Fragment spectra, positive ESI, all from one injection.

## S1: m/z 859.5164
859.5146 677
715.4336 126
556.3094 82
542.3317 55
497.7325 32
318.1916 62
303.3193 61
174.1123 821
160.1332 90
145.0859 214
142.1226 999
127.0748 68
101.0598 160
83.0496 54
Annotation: Ion C43H75N2O15+, likely [M+H]+ of C43H74N2O15; structure open. (p = 0.99). Retention 3.4 min.
Peak assignments: 83.0496 = C5H7O+; 101.0598 = C5H9O2+; 127.0748 = C7H11O2+; 142.1226 = C8H16NO+; 145.0859 = C7H13O3+; 160.1332 = C8H18NO2+; 174.1123 = C8H16NO3+; 318.1916 = C15H28NO6+; 542.3317 = C28H48NO9+; 859.5146 = C43H75N2O15+ (precursor)

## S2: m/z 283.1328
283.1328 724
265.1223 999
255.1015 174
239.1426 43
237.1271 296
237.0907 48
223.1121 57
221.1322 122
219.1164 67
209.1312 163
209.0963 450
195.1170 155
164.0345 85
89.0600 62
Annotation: Ion formula C18H19O3+; adduct and structure open. (p = 1.00). Retention 3.3 min.
Peak assignments: 195.1170 = C15H15+; 209.0963 = C15H13O+; 219.1164 = C17H15+; 221.1322 = C17H17+; 223.1121 = C16H15O+; 237.0907 = C16H13O2+; 237.1271 = C17H17O+; 239.1426 = C17H19O+; 255.1015 = C16H15O3+; 265.1223 = C18H17O2+; 283.1328 = C18H19O3+ (precursor)

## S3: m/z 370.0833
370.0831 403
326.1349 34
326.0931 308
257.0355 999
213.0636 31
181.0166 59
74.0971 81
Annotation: Ion C16H17N3NaO4S+, likely [M+Na]+ of C16H17N3O4S; structure open. (p = 0.98). Retention 3.5 min.
Peak assignments: 74.0971 = C4H12N+; 257.0355 = C11H10N2NaO2S+; 326.0931 = C15H17N3NaO2S+; 370.0831 = C16H17N3NaO4S+ (precursor)

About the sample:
Acquired on: Q Exactive HF
Preparation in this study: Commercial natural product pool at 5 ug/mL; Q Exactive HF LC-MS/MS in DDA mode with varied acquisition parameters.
Material: commercial natural products pool
Dose: 5 ug/mL
Method: DDA, NCE 20
Title: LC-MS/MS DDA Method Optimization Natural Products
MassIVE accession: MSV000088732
